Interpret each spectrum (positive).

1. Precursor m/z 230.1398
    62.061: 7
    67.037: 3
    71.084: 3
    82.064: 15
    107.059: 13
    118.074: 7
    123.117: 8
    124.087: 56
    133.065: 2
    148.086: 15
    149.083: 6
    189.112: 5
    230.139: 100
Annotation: Composition C12H16N5+; not identified further. Class: Diazines. Observed at 981 s.
Peak assignments: 71.084 C5H11+ | 82.064 C5H8N+ | 107.059 C6H7N2+ | 124.087 C6H10N3+ | 148.086 C8H10N3+ loss of C4H6N2 | 149.083 C7H9N4+ loss of C5H7N | 230.139 C12H16N5+ (precursor)

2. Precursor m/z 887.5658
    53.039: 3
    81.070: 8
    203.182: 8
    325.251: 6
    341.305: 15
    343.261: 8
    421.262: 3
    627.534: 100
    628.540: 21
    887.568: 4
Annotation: Likely formula C47H83O13P ([M+H]+, ion C47H84O13P+). Class: Glycerophospholipids. Observed at 1009 s.
Peak assignments: 81.070 C6H9+ | 341.305 C21H41O3+ | 343.261 C23H35O2+ | 627.534 C41H71O4+ | 887.568 C47H84O13P+ (precursor)

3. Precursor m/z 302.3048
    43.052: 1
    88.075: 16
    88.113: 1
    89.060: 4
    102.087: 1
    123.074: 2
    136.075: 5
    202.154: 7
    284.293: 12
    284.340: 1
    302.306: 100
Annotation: Composition C18H40NO2+; not identified further. Observed at 1017 s.
Structure candidates, most likely first: stearic acid, CCCCCCCCCCCCCCCCCC(=O)O as [M+NH4]+: 30% | 2,2'-(Tetradecylimino)diethanol, CCCCCCCCCCCCCCN(CCO)CCO as [M+H]+: 8% | not listed: 62%
Peak assignments: 88.075 C4H10NO+ | 284.293 C18H38NO+ loss of H2O | 302.306 C18H40NO2+ (precursor)

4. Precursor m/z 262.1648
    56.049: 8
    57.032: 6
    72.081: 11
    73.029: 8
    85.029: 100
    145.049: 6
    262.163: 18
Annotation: [M+H]+ of CAR 5:0;O, C12H23NO5 (rule-based lipid annotation). Observed at 1033 s.
Peak assignments: 56.049 C3H6N+ | 57.032 C3H5O+ | 72.081 C4H10N+ | 73.029 C3H5O2+ | 85.029 C4H5O2+ | 145.049 C6H9O4+ | 262.163 C12H24NO5+ (precursor)

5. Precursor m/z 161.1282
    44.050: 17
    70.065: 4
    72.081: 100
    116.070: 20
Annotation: Composition C7H17N2O2+; not identified further. Class: Carboxylic acids and derivatives. Observed at 1038 s.
Peak assignments: 44.050 C2H6N+ | 70.065 C4H8N+ loss of C3H9NO2 | 72.081 C4H10N+ loss of C3H7NO2 | 116.070 C5H10NO2+ loss of C2H7N

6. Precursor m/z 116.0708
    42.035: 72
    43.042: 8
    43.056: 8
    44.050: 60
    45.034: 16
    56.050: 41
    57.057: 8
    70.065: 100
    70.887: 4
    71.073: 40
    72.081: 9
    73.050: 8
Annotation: Composition C5H10NO2+; not identified further. Observed at 1041 s.
Peak assignments: 44.050 C2H6N+ loss of C3H4O2 | 45.034 C2H5O+ loss of C3H5NO | 56.050 C3H6N+ loss of C2H4O2 | 70.065 C4H8N+ loss of CH2O2 | 72.081 C4H10N+ loss of CO2

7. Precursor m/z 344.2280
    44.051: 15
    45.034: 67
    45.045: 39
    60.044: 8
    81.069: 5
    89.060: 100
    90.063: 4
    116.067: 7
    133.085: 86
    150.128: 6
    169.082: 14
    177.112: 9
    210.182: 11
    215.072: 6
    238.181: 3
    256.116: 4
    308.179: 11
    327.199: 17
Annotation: heptaethylene glycol, OCCOCCOCCOCCOCCOCCOCCO; C14H30O8, [M+NH4]+. No standard was run. Class: Organooxygen compounds. Observed at 1046 s.
Structure candidates for C14H30O8 [M+NH4]+, most likely first: heptaethylene glycol, OCCOCCOCCOCCOCCOCCOCCO: 95% | not listed: 5%
Peak assignments: 45.034 C2H5O+ | 81.069 C6H9+ | 89.060 C4H9O2+ from *CCOCCO | 133.085 C6H13O3+ from *CCOCCOCCO | 150.128 C10H16N+ | 177.112 C8H17O4+ from *CCOCCOCCOCCO | 327.199 C14H31O8+ loss of NH3

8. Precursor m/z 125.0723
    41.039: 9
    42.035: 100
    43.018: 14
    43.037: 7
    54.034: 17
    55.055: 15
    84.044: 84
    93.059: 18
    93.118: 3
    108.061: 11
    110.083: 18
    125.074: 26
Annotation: Composition C6H9N2O+; not identified further. Observed at 1052 s.
Peak assignments: 41.039 C3H5+ loss of C3H4N2O | 42.035 C2H4N+ loss of C4H5NO | 43.018 C2H3O+ loss of C4H6N2 | 54.034 C3H4N+ loss of C3H5NO | 55.055 C4H7+ loss of C2H2N2O | 84.044 C4H6NO+ loss of C2H3N

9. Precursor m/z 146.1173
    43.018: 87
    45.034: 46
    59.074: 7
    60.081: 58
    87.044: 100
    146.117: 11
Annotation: Likely formula C7H16NO2 ([M]+, ion C7H16NO2+). Observed at 1056 s.
Structure candidates for C7H16NO2 [M]+, most likely first: Deoxycarnitine, C[N+](C)(C)CCCC(=O)O: 50% | Acetylcholine, CC(=O)OCC[N+](C)(C)C: 10% | not listed: 40%
Peak assignments: 43.018 C2H3O+ | 45.034 C2H5O+ | 60.081 C3H10N+ loss of C4H6O2 | 87.044 C4H7O2+ loss of C3H9N | 146.117 C7H16NO2+ (precursor)

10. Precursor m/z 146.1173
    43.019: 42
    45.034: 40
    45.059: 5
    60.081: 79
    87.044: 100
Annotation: Likely formula C7H16NO2 ([M]+, ion C7H16NO2+). Observed at 1090 s.
Structure candidates for C7H16NO2 [M]+, most likely first: Deoxycarnitine, C[N+](C)(C)CCCC(=O)O: 50% | Acetylcholine, CC(=O)OCC[N+](C)(C)C: 10% | not listed: 40%
Peak assignments: 43.019 C2H3O+ | 45.034 C2H5O+ | 60.081 C3H10N+ loss of C4H6O2 | 87.044 C4H7O2+ loss of C3H9N

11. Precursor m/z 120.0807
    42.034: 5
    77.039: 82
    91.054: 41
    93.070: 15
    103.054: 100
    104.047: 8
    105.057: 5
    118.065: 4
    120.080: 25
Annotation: Composition C8H10N+; not identified further. Observed at 1112 s.
Peak assignments: 42.034 C2H4N+ loss of C6H6 | 77.039 C6H5+ loss of C2H5N | 91.054 C7H7+ loss of CH3N | 93.070 C7H9+ loss of HCN | 103.054 C8H7+ loss of NH3 | 120.080 C8H10N+ (precursor)

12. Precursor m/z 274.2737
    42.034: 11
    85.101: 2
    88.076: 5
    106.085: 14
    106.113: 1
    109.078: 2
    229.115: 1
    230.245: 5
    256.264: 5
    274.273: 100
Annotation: Lauryldiethanolamine, CCCCCCCCCCCCN(CCO)CCO or a close isomer (C16H35NO2, [M+H]+). Class: Organonitrogen compounds. Observed at 1118 s.
Structure candidates for C16H35NO2 [M+H]+, most likely first: Lauryldiethanolamine, CCCCCCCCCCCCN(CCO)CCO: 96% | not listed: 4%
Peak assignments: 42.034 C2H4N+ | 85.101 C6H13+ | 88.076 C4H10NO+ | 106.085 C4H12NO2+ | 256.264 C16H34NO+ loss of H2O | 274.273 C16H36NO2+ (precursor)

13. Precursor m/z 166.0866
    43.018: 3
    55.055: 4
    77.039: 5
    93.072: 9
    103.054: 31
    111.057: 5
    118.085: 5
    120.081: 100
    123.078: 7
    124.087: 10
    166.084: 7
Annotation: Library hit: Phenylalanine; C9H11NO2; [M+H]+; NC(Cc1ccccc1)C(=O)O. (Carboxylic acids and derivatives). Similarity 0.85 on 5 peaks. Observed at 1141 s.
Peak assignments: 77.039 C6H5+ phenyl | 103.054 C8H7+ loss of CH5NO2 | 120.081 C8H10N+ phenylalanine immonium

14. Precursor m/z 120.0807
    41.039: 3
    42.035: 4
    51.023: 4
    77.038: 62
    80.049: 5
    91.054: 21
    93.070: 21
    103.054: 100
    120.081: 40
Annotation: Composition C8H10N+; not identified further. Observed at 1145 s.
Peak assignments: 77.038 C6H5+ loss of C2H5N | 80.049 C5H6N+ loss of C3H4 | 91.054 C7H7+ loss of CH3N | 93.070 C7H9+ loss of HCN | 103.054 C8H7+ loss of NH3 | 120.081 C8H10N+ (precursor)

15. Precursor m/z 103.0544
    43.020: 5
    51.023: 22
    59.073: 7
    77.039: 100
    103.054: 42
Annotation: Composition C8H7+; not identified further. Observed at 1146 s.
Peak assignments: 51.023 C4H3+ loss of C4H4 | 77.039 C6H5+ loss of C2H2 | 103.054 C8H7+ (precursor)

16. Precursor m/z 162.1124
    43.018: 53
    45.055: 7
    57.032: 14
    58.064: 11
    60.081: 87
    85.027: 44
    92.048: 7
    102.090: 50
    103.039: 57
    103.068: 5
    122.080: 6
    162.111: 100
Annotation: C7H16NO3, seen as [M]+. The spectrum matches Carnitine, C[N+](C)(C)CC(O)CC(=O)O (MSI level 2). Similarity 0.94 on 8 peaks. Observed at 1166 s.
Peak assignments: 43.018 C2H3O+ | 60.081 C3H10N+ protonated trimethylamine | 103.039 C4H7O3+ from *CC(O)CC(=O)O | 162.111 C7H16NO3+ (precursor)

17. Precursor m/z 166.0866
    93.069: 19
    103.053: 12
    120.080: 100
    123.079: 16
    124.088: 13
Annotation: Phenylalanine, NC(Cc1ccccc1)C(=O)O; C9H11NO2, [M+H]+. No standard was run. Class: Carboxylic acids and derivatives. Observed at 1173 s.
Structure candidates for C9H11NO2 [M+H]+, most likely first: Phenylalanine, NC(Cc1ccccc1)C(=O)O: 93% | not listed: 7%
Peak assignments: 93.069 C7H9+ from *Cc1ccccc1 | 103.053 C8H7+ loss of CH5NO2 | 120.080 C8H10N+ phenylalanine immonium | 123.079 C8H11O+ loss of HNCO

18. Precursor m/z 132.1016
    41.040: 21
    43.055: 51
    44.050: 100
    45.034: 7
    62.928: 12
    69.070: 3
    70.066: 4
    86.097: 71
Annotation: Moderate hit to Leucine, CC(C)CC(N)C(=O)O; C6H13NO2 as [M+H]+. The formula is firmer than the structure. (Organic acids and derivatives > Carboxylic acids and derivatives). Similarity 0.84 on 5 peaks. Observed at 1176 s.
Peak assignments: 41.040 C3H5+ loss of C3H9NO2 | 43.055 C3H7+ loss of C3H7NO2 | 44.050 C2H6N+ loss of C4H8O2 | 69.070 C5H9+ loss of CH5NO2 | 86.097 C5H12N+ loss of CH2O2

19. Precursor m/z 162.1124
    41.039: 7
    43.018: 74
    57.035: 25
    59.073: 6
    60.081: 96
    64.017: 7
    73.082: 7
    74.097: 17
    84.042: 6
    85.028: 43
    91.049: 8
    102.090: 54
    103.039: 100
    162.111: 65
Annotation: Composition C7H16NO3+; not identified further. Class: Organonitrogen compounds. Observed at 1199 s.
Peak assignments: 41.039 C3H5+ | 43.018 C2H3O+ | 60.081 C3H10N+ | 64.017 C4H2N+ loss of C3H14O3 | 74.097 C4H12N+ loss of C3H4O3 | 85.028 C4H5O2+ loss of C3H11NO | 102.090 C5H12NO+ loss of C2H4O2 | 103.039 C4H7O3+ loss of C3H9N | 162.111 C7H16NO3+ (precursor)

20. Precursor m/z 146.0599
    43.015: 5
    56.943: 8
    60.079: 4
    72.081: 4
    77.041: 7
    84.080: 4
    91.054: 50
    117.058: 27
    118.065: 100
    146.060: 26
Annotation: Composition C9H8NO+; not identified further. Observed at 1202 s.
Peak assignments: 91.054 C7H7+ loss of C2HNO | 117.058 C8H7N+• | 118.065 C8H8N+ loss of CO | 146.060 C9H8NO+ (precursor)

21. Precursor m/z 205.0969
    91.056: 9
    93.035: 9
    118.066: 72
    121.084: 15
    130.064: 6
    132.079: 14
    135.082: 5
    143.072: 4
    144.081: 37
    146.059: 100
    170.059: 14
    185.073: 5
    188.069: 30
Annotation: Putatively Tryptophan (C11H12N2O2, [M+H]+): NC(Cc1c[nH]c2ccccc12)C(=O)O. Class: Organoheterocyclic compounds > Indoles and derivatives. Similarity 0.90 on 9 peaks. Observed at 1209 s.
Peak assignments: 118.066 C8H8N+ from *c1c[nH]c2ccccc12 | 130.064 C9H8N+ indolylmethyl (quinolinium) | 144.081 C10H10N+ loss of CH3NO2 | 170.059 C11H8NO+ loss of H2O + NH3

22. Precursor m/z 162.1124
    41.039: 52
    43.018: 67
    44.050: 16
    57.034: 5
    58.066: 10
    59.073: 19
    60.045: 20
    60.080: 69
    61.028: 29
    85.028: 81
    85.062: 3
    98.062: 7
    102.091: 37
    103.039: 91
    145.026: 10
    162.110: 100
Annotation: Putatively Carnitine (C7H16NO3, [M]+): C[N+](C)(C)CC(O)CC(=O)O. Class: Organonitrogen compounds. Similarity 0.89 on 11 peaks. Observed at 1232 s.
Peak assignments: 41.039 C3H5+ | 43.018 C2H3O+ | 44.050 C2H6N+ | 57.034 C3H5O+ | 60.080 C3H10N+ protonated trimethylamine | 61.028 C2H5O2+ | 85.028 C4H5O2+ acylcarnitine marker | 102.091 C5H12NO+ loss of C2H4O2 | 103.039 C4H7O3+ from *CC(O)CC(=O)O

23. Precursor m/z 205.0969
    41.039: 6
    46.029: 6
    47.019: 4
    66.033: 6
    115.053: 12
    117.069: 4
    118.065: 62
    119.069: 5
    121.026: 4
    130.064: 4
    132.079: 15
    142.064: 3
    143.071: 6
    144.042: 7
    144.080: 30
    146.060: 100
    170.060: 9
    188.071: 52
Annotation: Putatively Tryptophan (C11H12N2O2, [M+H]+): NC(Cc1c[nH]c2ccccc12)C(=O)O. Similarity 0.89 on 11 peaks. Observed at 1243 s.
Peak assignments: 117.069 C9H9+ loss of C2H4N2O2 | 118.065 C8H8N+ from *c1c[nH]c2ccccc12 | 130.064 C9H8N+ indolylmethyl (quinolinium) | 142.064 C10H8N+ loss of CH5NO2 | 144.080 C10H10N+ loss of CH3NO2 | 146.060 C9H8NO+ loss of C2H5NO | 170.060 C11H8NO+ loss of H2O + NH3 | 188.071 C11H10NO2+ loss of NH3

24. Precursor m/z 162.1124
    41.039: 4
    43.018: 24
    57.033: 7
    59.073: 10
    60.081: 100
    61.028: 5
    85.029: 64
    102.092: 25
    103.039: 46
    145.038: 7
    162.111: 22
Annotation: Composition C7H16NO3+; not identified further. Class: Organonitrogen compounds. Observed at 1265 s.
Peak assignments: 41.039 C3H5+ | 43.018 C2H3O+ | 57.033 C3H5O+ | 60.081 C3H10N+ | 61.028 C2H5O2+ | 85.029 C4H5O2+ loss of C3H11NO | 102.092 C5H12NO+ loss of C2H4O2 | 103.039 C4H7O3+ loss of C3H9N | 162.111 C7H16NO3+ (precursor)

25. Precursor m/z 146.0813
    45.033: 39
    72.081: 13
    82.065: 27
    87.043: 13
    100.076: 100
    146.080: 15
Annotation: Likely formula C6H11NO3 ([M+H]+, ion C6H12NO3+). Observed at 1290 s.
Structure candidates for C6H11NO3 [M+H]+, most likely first: CN1CC(O)CC1C(=O)O: 16% | O=C(O)C1CCC(O)CN1: 12% | not listed: 72%
Peak assignments: 45.033 C2H5O+ | 72.081 C4H10N+ loss of C2H2O3 | 82.065 C5H8N+ loss of CH2O2 + H2O | 87.043 C4H7O2+ loss of C2H5NO | 100.076 C5H10NO+ loss of CH2O2 | 146.080 C6H12NO3+ (precursor)

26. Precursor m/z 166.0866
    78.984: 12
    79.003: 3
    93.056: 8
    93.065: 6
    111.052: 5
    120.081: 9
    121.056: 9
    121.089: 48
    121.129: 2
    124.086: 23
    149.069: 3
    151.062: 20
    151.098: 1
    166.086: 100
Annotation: Likely formula C9H11NO2 ([M+H]+, ion C9H12NO2+). Observed at 1302 s.
Peak assignments: 93.056 C6H7N+• | 120.081 C8H10N+ loss of CH2O2 | 121.089 C8H11N+• | 151.062 C8H9NO2+• | 166.086 C9H12NO2+ (precursor)

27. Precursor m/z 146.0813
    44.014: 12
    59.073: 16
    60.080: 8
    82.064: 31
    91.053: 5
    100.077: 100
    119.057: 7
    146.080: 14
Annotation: Likely formula C6H11NO3 ([M+H]+, ion C6H12NO3+). Class: Carboxylic acids and derivatives. Observed at 1321 s.
Peak assignments: 44.014 CH2NO+ | 60.080 C3H10N+ loss of C3H2O3 | 82.064 C5H8N+ loss of CH2O2 + H2O | 100.077 C5H10NO+ loss of CH2O2 | 146.080 C6H12NO3+ (precursor)

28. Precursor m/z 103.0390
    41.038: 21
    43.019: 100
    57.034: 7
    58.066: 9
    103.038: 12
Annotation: Composition C4H7O3+; not identified further. Observed at 1339 s.
Structure candidates for C4H6O3 [M+H]+, most likely first: Methyl pyruvate, COC(=O)C(C)=O: 5% | 4-hydroxy-4-methyloxetan-2-one, CC1(O)CC(=O)O1: 5% | Propylene carbonate, CC1COC(=O)O1: 5% | 2-methyl-1,3-dioxolan-4-one, CC1OCC(=O)O1: 5% | not listed: 80%
Peak assignments: 41.038 C3H5+ loss of CH2O3 | 43.019 C2H3O+ loss of C2H4O2 | 57.034 C3H5O+ loss of CH2O2 | 103.038 C4H7O3+ (precursor)

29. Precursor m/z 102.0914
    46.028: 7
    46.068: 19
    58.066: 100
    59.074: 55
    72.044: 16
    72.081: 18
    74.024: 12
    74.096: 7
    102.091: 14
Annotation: Composition C5H12NO+; not identified further. Class: Organonitrogen compounds. Observed at 1339 s.
Peak assignments: 46.028 CH4NO+ loss of C4H8 | 58.066 C3H8N+ loss of C2H4O | 72.044 C3H6NO+ loss of C2H6 | 72.081 C4H10N+ loss of CH2O | 74.096 C4H12N+ loss of CO | 102.091 C5H12NO+ (precursor)

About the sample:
Species: Homo sapiens
MS platform: 6545 Q-TOF LC/MS
Run details: dose: 5 uL injection
Project: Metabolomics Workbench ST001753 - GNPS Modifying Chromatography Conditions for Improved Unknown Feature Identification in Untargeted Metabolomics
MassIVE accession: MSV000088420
